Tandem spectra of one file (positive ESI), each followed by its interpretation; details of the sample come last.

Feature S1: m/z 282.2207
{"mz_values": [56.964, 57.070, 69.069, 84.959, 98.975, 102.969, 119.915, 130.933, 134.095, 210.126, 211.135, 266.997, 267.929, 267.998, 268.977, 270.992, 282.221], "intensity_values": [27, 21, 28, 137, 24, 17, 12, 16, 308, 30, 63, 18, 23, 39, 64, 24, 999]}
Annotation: Composition C20H28N+; not identified further. Class: Benzene and substituted derivatives. (p = 0.98). Eluted at 9.1 min.
Assigned peaks: 57.070: C4H9+; 69.069: C5H9+; 134.095: C9H12N+ (C11H16 lost); 210.126: C15H16N+ (C5H12 lost); 211.135: C15H17N+•; 282.221: C20H28N+ (precursor)
Chance of each structure for C20H27N [M+H]+: 14% N-phenyl-4-(2,4,4-trimethylpentan-2-yl)aniline, CC(C)(C)CC(C)(C)c1ccc(Nc2ccccc2)cc1; 4% DBDPA, CC(C)(C)c1ccc(Nc2ccc(C(C)(C)C)cc2)cc1; 82% not listed

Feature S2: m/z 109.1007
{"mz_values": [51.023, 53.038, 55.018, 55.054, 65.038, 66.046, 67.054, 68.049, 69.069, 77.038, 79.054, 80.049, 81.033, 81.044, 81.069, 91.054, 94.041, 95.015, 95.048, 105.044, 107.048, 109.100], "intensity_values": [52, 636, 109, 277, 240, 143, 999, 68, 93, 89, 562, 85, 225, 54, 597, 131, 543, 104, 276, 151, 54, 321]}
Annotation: Composition C8H13+; not identified further. (p = 0.99). Eluted at 9.1 min.
Assigned peaks: 51.023: C4H3+ (C4H10 lost); 53.038: C4H5+ (C4H8 lost); 55.054: C4H7+ (C4H6 lost); 65.038: C5H5+ (C3H8 lost); 67.054: C5H7+ (C3H6 lost); 69.069: C5H9+ (C3H4 lost); 79.054: C6H7+ (C2H6 lost); 81.069: C6H9+ (C2H4 lost); 109.100: C8H13+ (precursor)

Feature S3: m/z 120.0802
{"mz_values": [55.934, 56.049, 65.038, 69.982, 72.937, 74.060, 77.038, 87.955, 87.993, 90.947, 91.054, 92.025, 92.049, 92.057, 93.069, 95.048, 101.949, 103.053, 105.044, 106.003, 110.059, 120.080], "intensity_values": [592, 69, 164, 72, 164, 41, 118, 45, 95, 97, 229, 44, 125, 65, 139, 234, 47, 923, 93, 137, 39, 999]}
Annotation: Composition C8H10N+; not identified further. (p = 0.99). Eluted at 9.1 min.
Assigned peaks: 56.049: C3H6N+ (C5H4 lost); 65.038: C5H5+ (C3H5N lost); 77.038: C6H5+ (C2H5N lost); 91.054: C7H7+ (CH3N lost); 92.049: C6H6N+ (C2H4 lost); 93.069: C7H9+ (HCN lost); 103.053: C8H7+ (NH3 lost); 120.080: C8H10N+ (precursor)

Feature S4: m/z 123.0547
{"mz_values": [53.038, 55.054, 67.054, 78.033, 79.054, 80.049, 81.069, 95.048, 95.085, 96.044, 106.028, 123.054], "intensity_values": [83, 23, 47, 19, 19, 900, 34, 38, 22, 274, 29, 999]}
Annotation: Putatively Nicotinamide (C6H6N2O, [M+H]+): NC(=O)c1cccnc1 The isomer Isonicotinamide (NC(=O)c1ccncc1) fits about as well. Eluted at 9.1 min.
Assigned peaks: 53.038: C4H5+ (C2H2N2O lost); 78.033: C5H4N+ (CH3NO lost); 80.049: C5H6N+ (HNCO lost); 96.044: C5H6NO+ (HCN lost); 106.028: C6H4NO+ (NH3 lost); 123.054: C6H7N2O+ (precursor)

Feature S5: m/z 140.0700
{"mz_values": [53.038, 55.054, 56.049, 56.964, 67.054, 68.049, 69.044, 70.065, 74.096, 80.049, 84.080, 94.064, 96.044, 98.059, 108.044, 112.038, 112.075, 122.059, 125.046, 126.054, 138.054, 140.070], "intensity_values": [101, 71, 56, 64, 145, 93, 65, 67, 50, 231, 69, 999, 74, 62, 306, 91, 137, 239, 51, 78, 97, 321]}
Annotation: Composition C7H10NO2+; not identified further. (p = 1.00). Eluted at 9.1 min.
Assigned peaks: 53.038: C4H5+ (C3H5NO2 lost); 55.054: C4H7+ (C3H3NO2 lost); 56.049: C3H6N+ (C4H4O2 lost); 67.054: C5H7+ (C2H3NO2 lost); 68.049: C4H6N+ (C3H4O2 lost); 70.065: C4H8N+ (C3H2O2 lost); 80.049: C5H6N+ (C2H4O2 lost); 84.080: C5H10N+ (C2O2 lost); 94.064: C6H8N+ (CH2O2 lost); 96.044: C5H6NO+ (C2H4O lost); 98.059: C5H8NO+ (C2H2O lost); 108.044: C6H6NO+ (CH4O lost); 112.038: C5H6NO2+ (C2H4 lost); 112.075: C6H10NO+ (CO lost); 122.059: C7H8NO+ (H2O lost); 126.054: C6H8NO2+ (CH2 lost); 140.070: C7H10NO2+ (precursor)
Chance of each structure: 7% deferiprone, Cc1c(O)c(=O)ccn1C as [M+H]+; 6% 5-(hydroxymethyl)-1-methylpyrrole-2-carbaldehyde, Cn1c(C=O)ccc1CO as [M+H]+; 3% 1,4-dimethylpyridin-1-ium-2,3-diol, Cc1cc[n+](C)c(O)c1O as [M+H]+; 84% not listed

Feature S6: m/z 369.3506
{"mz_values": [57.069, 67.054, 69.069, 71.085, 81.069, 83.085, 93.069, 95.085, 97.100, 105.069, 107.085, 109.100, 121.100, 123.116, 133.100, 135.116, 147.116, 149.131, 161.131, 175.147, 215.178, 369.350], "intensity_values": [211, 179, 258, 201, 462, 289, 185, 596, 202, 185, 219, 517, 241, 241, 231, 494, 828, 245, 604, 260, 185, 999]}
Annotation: Composition C27H45+; not identified further. Class: Steroids and steroid derivatives. (p = 1.00). Eluted at 9.2 min.
Assigned peaks: 57.069: C4H9+; 67.054: C5H7+; 69.069: C5H9+; 71.085: C5H11+; 81.069: C6H9+; 83.085: C6H11+; 93.069: C7H9+; 95.085: C7H11+; 97.100: C7H13+; 105.069: C8H9+; 107.085: C8H11+; 109.100: C8H13+; 121.100: C9H13+; 123.116: C9H15+; 133.100: C10H13+; 135.116: C10H15+; 147.116: C11H15+; 149.131: C11H17+; 161.131: C12H17+; 175.147: C13H19+ (C14H26 lost); 215.178: C16H23+ (C11H22 lost); 369.350: C27H45+ (precursor)

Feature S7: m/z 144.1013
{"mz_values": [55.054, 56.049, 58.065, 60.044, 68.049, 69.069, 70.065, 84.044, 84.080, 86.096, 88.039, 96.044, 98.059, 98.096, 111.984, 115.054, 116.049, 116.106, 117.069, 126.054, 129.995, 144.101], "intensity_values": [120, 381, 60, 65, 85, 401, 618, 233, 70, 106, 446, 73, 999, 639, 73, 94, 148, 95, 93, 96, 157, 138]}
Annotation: Composition C7H14NO2+; not identified further. (p = 0.99). Eluted at 9.2 min.
Assigned peaks: 55.054: C4H7+ (C3H7NO2 lost); 56.049: C3H6N+ (C4H8O2 lost); 58.065: C3H8N+ (C4H6O2 lost); 60.044: C2H6NO+ (C5H8O lost); 68.049: C4H6N+ (C3H8O2 lost); 69.069: C5H9+ (C2H5NO2 lost); 70.065: C4H8N+ (C3H6O2 lost); 84.044: C4H6NO+ (C3H8O lost); 84.080: C5H10N+ (C2H4O2 lost); 86.096: C5H12N+ (C2H2O2 lost); 88.039: C3H6NO2+ (C4H8 lost); 96.044: C5H6NO+ (C2H8O lost); 98.059: C5H8NO+ (C2H6O lost); 98.096: C6H12N+ (CH2O2 lost); 116.106: C6H14NO+ (CO lost); 144.101: C7H14NO2+ (precursor)

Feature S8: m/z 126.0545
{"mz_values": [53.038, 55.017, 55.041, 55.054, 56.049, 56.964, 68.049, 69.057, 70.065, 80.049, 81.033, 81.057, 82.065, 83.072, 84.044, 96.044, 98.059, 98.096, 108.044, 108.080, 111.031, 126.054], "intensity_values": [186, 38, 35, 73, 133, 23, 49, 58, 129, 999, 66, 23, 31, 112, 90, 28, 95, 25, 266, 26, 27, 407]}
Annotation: Ion C6H8NO2+, likely [M+H]+ of C6H7NO2; structure open. (p = 0.77). Eluted at 9.2 min.
Assigned peaks: 53.038: C4H5+ (C2H3NO2 lost); 55.054: C4H7+ (C2HNO2 lost); 56.049: C3H6N+ (C3H2O2 lost); 68.049: C4H6N+ (C2H2O2 lost); 70.065: C4H8N+ (C2O2 lost); 80.049: C5H6N+ (CH2O2 lost); 81.033: C5H5O+ (CH3NO lost); 84.044: C4H6NO+ (C2H2O lost); 98.059: C5H8NO+ (CO lost); 108.044: C6H6NO+ (H2O lost); 126.054: C6H8NO2+ (precursor)
Chance of each structure for C6H7NO2 [M+H]+: 11% 4-Aminocatechol, Nc1ccc(O)c(O)c1; 4% 4-iminocyclohexa-1,5-diene-1,3-diol, N=C1C=CC(O)=CC1O; 3% 3-aminobenzene-1,2-diol, Nc1cccc(O)c1O; 82% not listed

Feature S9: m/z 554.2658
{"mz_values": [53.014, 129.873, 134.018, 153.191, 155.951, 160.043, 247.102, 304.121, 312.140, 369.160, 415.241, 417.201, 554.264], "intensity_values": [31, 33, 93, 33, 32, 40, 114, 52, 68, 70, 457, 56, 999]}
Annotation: No annotation. Eluted at 9.2 min.

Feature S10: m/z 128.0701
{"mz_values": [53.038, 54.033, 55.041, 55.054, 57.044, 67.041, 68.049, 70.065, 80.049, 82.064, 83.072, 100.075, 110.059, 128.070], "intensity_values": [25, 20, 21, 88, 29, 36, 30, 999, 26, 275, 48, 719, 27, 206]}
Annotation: Composition C6H10NO2+; not identified further. (p = 0.99). Eluted at 9.2 min.
Assigned peaks: 55.054: C4H7+ (C2H3NO2 lost); 70.065: C4H8N+ (C2H2O2 lost); 82.064: C5H8N+ (CH2O2 lost); 100.075: C5H10NO+ (CO lost); 128.070: C6H10NO2+ (precursor)

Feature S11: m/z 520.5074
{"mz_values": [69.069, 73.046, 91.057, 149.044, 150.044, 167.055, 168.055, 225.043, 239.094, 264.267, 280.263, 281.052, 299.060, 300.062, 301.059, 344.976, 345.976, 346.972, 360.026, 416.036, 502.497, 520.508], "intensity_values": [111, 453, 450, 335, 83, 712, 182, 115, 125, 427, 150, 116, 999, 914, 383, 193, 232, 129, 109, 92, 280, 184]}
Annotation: [M+H-H2O]+ of Cer 18:1;O2/16:0, C34H67NO3 (rule-based lipid annotation). Eluted at 9.2 min.
Assigned peaks: 69.069: C5H9+; 264.267: C18H34N+; 520.508: C34H66NO2+ (precursor)

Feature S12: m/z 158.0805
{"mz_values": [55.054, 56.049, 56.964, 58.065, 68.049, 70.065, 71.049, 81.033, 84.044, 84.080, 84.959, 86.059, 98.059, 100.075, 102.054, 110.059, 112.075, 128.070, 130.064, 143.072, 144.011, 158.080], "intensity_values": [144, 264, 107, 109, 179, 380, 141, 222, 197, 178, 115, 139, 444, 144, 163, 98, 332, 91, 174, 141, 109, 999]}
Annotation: Composition C7H12NO3+; not identified further. (p = 1.00). Eluted at 9.2 min.
Assigned peaks: 55.054: C4H7+ (C3H5NO3 lost); 56.049: C3H6N+ (C4H6O3 lost); 58.065: C3H8N+ (C4H4O3 lost); 68.049: C4H6N+ (C3H6O3 lost); 70.065: C4H8N+ (C3H4O3 lost); 71.049: C4H7O+ (C3H5NO2 lost); 81.033: C5H5O+ (C2H7NO2 lost); 84.044: C4H6NO+ (C3H6O2 lost); 84.080: C5H10N+ (C2H2O3 lost); 86.059: C4H8NO+ (C3H4O2 lost); 98.059: C5H8NO+ (C2H4O2 lost); 100.075: C5H10NO+ (C2H2O2 lost); 102.054: C4H8NO2+ (C3H4O lost); 110.059: C6H8NO+ (CH4O2 lost); 112.075: C6H10NO+ (CH2O2 lost); 128.070: C6H10NO2+ (CH2O lost); 158.080: C7H12NO3+ (precursor)
Chance of each structure for C7H13NO4 [M+H-H2O]+: 17% Calistegin B2, OC1C2CCC(O)(N2)C(O)C1O; 83% not listed

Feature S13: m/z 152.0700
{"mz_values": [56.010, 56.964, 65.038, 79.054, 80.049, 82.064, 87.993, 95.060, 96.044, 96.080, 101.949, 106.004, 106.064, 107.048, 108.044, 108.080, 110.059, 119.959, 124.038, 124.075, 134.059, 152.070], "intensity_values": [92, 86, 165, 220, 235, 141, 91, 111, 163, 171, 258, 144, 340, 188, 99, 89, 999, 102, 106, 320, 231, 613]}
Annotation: Composition C8H10NO2+; not identified further. (p = 0.97). Eluted at 9.2 min.
Assigned peaks: 65.038: C5H5+ (C3H5NO2 lost); 79.054: C6H7+ (C2H3NO2 lost); 80.049: C5H6N+ (C3H4O2 lost); 82.064: C5H8N+ (C3H2O2 lost); 96.044: C5H6NO+ (C3H4O lost); 96.080: C6H10N+ (C2O2 lost); 106.064: C7H8N+ (CH2O2 lost); 107.048: C7H7O+ (CH3NO lost); 108.044: C6H6NO+ (C2H4O lost); 108.080: C7H10N+ (CO2 lost); 110.059: C6H8NO+ (C2H2O lost); 124.038: C6H6NO2+ (C2H4 lost); 124.075: C7H10NO+ (CO lost); 134.059: C8H8NO+ (H2O lost); 152.070: C8H10NO2+ (precursor)

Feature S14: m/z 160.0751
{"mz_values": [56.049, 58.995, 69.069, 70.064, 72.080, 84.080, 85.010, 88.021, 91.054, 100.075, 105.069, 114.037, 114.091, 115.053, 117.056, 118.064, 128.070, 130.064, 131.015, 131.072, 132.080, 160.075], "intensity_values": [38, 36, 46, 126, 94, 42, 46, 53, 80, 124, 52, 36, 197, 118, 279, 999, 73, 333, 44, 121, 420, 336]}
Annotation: Ion C10H10NO+, likely [M+H]+ of C10H9NO; structure open. (p = 0.98). Eluted at 9.2 min.
Assigned peaks: 91.054: C7H7+ (C3H3NO lost); 105.069: C8H9+ (C2HNO lost); 115.053: C9H7+ (CH3NO lost); 117.056: C8H7N+•; 118.064: C8H8N+ (C2H2O lost); 130.064: C9H8N+ (CH2O lost); 131.072: C9H9N+•; 132.080: C9H10N+ (CO lost); 160.075: C10H10NO+ (precursor)
Chance of each structure for C10H9NO [M+H]+: 37% Indole-3-acetaldehyde, O=CCc1c[nH]c2ccccc12; 63% not listed

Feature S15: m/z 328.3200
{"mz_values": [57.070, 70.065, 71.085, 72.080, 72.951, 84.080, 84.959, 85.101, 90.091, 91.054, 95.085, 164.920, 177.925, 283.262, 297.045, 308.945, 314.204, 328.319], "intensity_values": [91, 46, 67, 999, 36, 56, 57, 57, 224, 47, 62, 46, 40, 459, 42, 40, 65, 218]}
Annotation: Ion C20H42NO2+, likely [M+H]+ of C20H41NO2; structure open. (p = 0.95). Eluted at 9.3 min.
Assigned peaks: 57.070: C4H9+; 70.065: C4H8N+; 71.085: C5H11+; 72.080: C4H10N+; 84.080: C5H10N+; 85.101: C6H13+; 90.091: C4H12NO+; 91.054: C7H7+; 95.085: C7H11+; 328.319: C20H42NO2+ (precursor)
Chance of each structure for C20H41NO2 [M+H]+: 16% 2-(dimethylamino)ethyl hexadecanoate, CCCCCCCCCCCCCCCC(=O)OCCN(C)C; 9% 1-(dimethylamino)ethyl hexadecanoate, CCCCCCCCCCCCCCCC(=O)OC(C)N(C)C; 75% not listed

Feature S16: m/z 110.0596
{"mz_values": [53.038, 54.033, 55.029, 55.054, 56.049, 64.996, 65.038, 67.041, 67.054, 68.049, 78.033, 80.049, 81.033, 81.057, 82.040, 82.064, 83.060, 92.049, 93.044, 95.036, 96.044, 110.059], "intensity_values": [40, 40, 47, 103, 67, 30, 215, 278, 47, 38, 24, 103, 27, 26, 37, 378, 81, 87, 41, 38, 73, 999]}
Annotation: Composition C6H8NO+; not identified further. (p = 1.00). Eluted at 9.3 min.
Assigned peaks: 53.038: C4H5+ (C2H3NO lost); 54.033: C3H4N+ (C3H4O lost); 55.054: C4H7+ (C2HNO lost); 56.049: C3H6N+ (C3H2O lost); 65.038: C5H5+ (CH3NO lost); 67.054: C5H7+ (HNCO lost); 68.049: C4H6N+ (C2H2O lost); 78.033: C5H4N+ (CH4O lost); 80.049: C5H6N+ (CH2O lost); 81.033: C5H5O+ (CH3N lost); 82.064: C5H8N+ (CO lost); 92.049: C6H6N+ (H2O lost); 96.044: C5H6NO+ (CH2 lost); 110.059: C6H8NO+ (precursor)

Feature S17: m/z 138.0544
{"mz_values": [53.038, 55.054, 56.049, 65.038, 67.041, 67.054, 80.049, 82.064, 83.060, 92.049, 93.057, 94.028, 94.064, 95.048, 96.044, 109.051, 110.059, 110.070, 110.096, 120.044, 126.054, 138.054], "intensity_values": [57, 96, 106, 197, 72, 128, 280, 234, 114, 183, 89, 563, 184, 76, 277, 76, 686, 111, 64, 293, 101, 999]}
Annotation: Composition C7H8NO2+; not identified further. (p = 0.99). Eluted at 9.3 min.
Assigned peaks: 53.038: C4H5+ (C3H3NO2 lost); 55.054: C4H7+ (C3HNO2 lost); 56.049: C3H6N+ (C4H2O2 lost); 65.038: C5H5+ (C2H3NO2 lost); 67.054: C5H7+ (C2HNO2 lost); 80.049: C5H6N+ (C2H2O2 lost); 82.064: C5H8N+ (C2O2 lost); 92.049: C6H6N+ (CH2O2 lost); 93.057: C6H7N+•; 94.028: C5H4NO+ (C2H4O lost); 94.064: C6H8N+ (CO2 lost); 95.048: C6H7O+ (HNCO lost); 96.044: C5H6NO+ (C2H2O lost); 109.051: C6H7NO+•; 110.059: C6H8NO+ (CO lost); 120.044: C7H6NO+ (H2O lost); 138.054: C7H8NO2+ (precursor)

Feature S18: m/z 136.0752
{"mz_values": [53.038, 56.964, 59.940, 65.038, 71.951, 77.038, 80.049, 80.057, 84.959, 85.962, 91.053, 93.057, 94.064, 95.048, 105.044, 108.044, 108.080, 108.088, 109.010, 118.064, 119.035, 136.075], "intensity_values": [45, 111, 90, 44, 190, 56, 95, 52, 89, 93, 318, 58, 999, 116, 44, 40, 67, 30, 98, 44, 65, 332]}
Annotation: Composition C8H10NO+; not identified further. (p = 1.00). Eluted at 9.3 min.
Assigned peaks: 53.038: C4H5+ (C4H5NO lost); 65.038: C5H5+ (C3H5NO lost); 77.038: C6H5+ (C2H5NO lost); 80.049: C5H6N+ (C3H4O lost); 91.053: C7H7+ (CH3NO lost); 94.064: C6H8N+ (C2H2O lost); 95.048: C6H7O+ (C2H3N lost); 108.080: C7H10N+ (CO lost); 118.064: C8H8N+ (H2O lost); 136.075: C8H10NO+ (precursor)

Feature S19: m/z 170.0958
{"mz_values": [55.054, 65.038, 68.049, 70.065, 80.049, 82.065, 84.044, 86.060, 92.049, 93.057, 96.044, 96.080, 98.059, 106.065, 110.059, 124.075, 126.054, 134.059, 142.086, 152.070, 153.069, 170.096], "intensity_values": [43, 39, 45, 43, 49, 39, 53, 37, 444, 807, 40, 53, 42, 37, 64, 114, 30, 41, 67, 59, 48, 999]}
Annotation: Composition C12H12N+; not identified further. (p = 1.00). Eluted at 9.3 min.
Assigned peaks: 55.054: C4H7+ (C8H5N lost); 65.038: C5H5+ (C7H7N lost); 68.049: C4H6N+ (C8H6 lost); 70.065: C4H8N+ (C8H4 lost); 80.049: C5H6N+ (C7H6 lost); 82.065: C5H8N+ (C7H4 lost); 92.049: C6H6N+ (C6H6 lost); 93.057: C6H7N+•; 106.065: C7H8N+ (C5H4 lost); 153.069: C12H9+ (NH3 lost); 170.096: C12H12N+ (precursor)

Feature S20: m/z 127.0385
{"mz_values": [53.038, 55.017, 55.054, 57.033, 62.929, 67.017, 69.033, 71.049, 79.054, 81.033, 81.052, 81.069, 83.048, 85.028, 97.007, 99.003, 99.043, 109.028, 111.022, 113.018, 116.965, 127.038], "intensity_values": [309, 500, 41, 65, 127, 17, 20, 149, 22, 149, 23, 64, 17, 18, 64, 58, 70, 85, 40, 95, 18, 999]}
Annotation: Composition C6H7O3+; not identified further. (p = 0.99). Eluted at 9.3 min.
Assigned peaks: 53.038: C4H5+ (C2H2O3 lost); 55.017: C3H3O+ (C3H4O2 lost); 55.054: C4H7+ (C2O3 lost); 57.033: C3H5O+ (C3H2O2 lost); 69.033: C4H5O+ (C2H2O2 lost); 71.049: C4H7O+ (C2O2 lost); 81.033: C5H5O+ (CH2O2 lost); 99.043: C5H7O2+ (CO lost); 109.028: C6H5O2+ (H2O lost); 127.038: C6H7O3+ (precursor)

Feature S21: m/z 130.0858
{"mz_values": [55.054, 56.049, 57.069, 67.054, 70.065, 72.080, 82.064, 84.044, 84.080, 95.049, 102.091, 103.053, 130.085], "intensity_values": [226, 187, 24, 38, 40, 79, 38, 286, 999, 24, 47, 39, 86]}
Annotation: Composition C6H12NO2+; not identified further. (p = 1.00). Eluted at 9.3 min.
Assigned peaks: 55.054: C4H7+ (C2H5NO2 lost); 56.049: C3H6N+ (C3H6O2 lost); 72.080: C4H10N+ (C2H2O2 lost); 84.044: C4H6NO+ (C2H6O lost); 84.080: C5H10N+ (CH2O2 lost); 102.091: C5H12NO+ (CO lost); 130.085: C6H12NO2+ (precursor)

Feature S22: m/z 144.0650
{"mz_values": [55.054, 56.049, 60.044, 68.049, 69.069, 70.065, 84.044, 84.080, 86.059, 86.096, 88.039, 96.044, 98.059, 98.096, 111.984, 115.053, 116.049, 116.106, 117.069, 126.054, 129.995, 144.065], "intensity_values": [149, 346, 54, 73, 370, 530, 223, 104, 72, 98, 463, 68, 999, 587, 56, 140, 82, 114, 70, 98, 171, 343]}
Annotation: Composition C6H10NO3+; not identified further. (p = 0.95). Eluted at 9.3 min.
Assigned peaks: 55.054: C4H7+ (C2H3NO3 lost); 56.049: C3H6N+ (C3H4O3 lost); 60.044: C2H6NO+ (C4H4O2 lost); 68.049: C4H6N+ (C2H4O3 lost); 69.069: C5H9+ (CHNO3 lost); 70.065: C4H8N+ (C2H2O3 lost); 84.044: C4H6NO+ (C2H4O2 lost); 86.059: C4H8NO+ (C2H2O2 lost); 88.039: C3H6NO2+ (C3H4O lost); 96.044: C5H6NO+ (CH4O2 lost); 98.059: C5H8NO+ (CH2O2 lost); 126.054: C6H8NO2+ (H2O lost); 144.065: C6H10NO3+ (precursor)

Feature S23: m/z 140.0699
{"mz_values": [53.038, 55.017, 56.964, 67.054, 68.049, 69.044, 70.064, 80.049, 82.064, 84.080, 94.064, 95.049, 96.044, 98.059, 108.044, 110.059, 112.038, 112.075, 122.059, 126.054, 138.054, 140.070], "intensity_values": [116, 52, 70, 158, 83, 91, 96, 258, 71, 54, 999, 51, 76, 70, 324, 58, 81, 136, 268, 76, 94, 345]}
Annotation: Composition C7H10NO2+; not identified further. (p = 1.00). Eluted at 9.3 min.
Assigned peaks: 53.038: C4H5+ (C3H5NO2 lost); 55.017: C3H3O+ (C4H7NO lost); 67.054: C5H7+ (C2H3NO2 lost); 68.049: C4H6N+ (C3H4O2 lost); 70.064: C4H8N+ (C3H2O2 lost); 80.049: C5H6N+ (C2H4O2 lost); 82.064: C5H8N+ (C2H2O2 lost); 84.080: C5H10N+ (C2O2 lost); 94.064: C6H8N+ (CH2O2 lost); 95.049: C6H7O+ (CH3NO lost); 96.044: C5H6NO+ (C2H4O lost); 98.059: C5H8NO+ (C2H2O lost); 108.044: C6H6NO+ (CH4O lost); 110.059: C6H8NO+ (CH2O lost); 112.038: C5H6NO2+ (C2H4 lost); 112.075: C6H10NO+ (CO lost); 122.059: C7H8NO+ (H2O lost); 126.054: C6H8NO2+ (CH2 lost); 140.070: C7H10NO2+ (precursor)
Chance of each structure: 7% deferiprone, Cc1c(O)c(=O)ccn1C as [M+H]+; 6% 5-(hydroxymethyl)-1-methylpyrrole-2-carbaldehyde, Cn1c(C=O)ccc1CO as [M+H]+; 3% 1,4-dimethylpyridin-1-ium-2,3-diol, Cc1cc[n+](C)c(O)c1O as [M+H]+; 84% not listed

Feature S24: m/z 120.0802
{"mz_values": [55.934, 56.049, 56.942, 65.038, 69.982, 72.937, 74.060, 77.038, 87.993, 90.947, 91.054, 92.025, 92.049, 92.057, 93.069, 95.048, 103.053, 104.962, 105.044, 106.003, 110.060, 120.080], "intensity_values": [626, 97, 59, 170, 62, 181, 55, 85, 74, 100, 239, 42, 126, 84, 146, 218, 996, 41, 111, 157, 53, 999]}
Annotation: Composition C8H10N+; not identified further. (p = 0.99). Eluted at 9.3 min.
Assigned peaks: 56.049: C3H6N+ (C5H4 lost); 65.038: C5H5+ (C3H5N lost); 77.038: C6H5+ (C2H5N lost); 91.054: C7H7+ (CH3N lost); 92.049: C6H6N+ (C2H4 lost); 93.069: C7H9+ (HCN lost); 103.053: C8H7+ (NH3 lost); 120.080: C8H10N+ (precursor)

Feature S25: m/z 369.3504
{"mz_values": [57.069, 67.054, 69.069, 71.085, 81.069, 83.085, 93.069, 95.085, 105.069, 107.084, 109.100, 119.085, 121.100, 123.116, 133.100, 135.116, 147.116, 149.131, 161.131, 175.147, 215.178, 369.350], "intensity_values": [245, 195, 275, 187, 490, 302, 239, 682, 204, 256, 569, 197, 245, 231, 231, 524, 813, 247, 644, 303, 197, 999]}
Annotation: Composition C27H45+; not identified further. Class: Steroids and steroid derivatives. (p = 1.00). Eluted at 9.4 min.
Assigned peaks: 57.069: C4H9+; 67.054: C5H7+; 69.069: C5H9+; 71.085: C5H11+; 81.069: C6H9+; 83.085: C6H11+; 93.069: C7H9+; 95.085: C7H11+; 105.069: C8H9+; 107.084: C8H11+; 109.100: C8H13+; 119.085: C9H11+; 121.100: C9H13+; 123.116: C9H15+; 133.100: C10H13+; 135.116: C10H15+; 147.116: C11H15+; 149.131: C11H17+; 161.131: C12H17+; 175.147: C13H19+ (C14H26 lost); 215.178: C16H23+ (C11H22 lost); 369.350: C27H45+ (precursor)

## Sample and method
Organism: Homo sapiens
Instrument: Orbitrap Fusion Lumos
Sample metadata: group: suite 3 material C; method: C18 HSS T3, positive mode; material: plasma (NIST RM 8231 suite); extract: cold ethanol protein precipitation
Dataset: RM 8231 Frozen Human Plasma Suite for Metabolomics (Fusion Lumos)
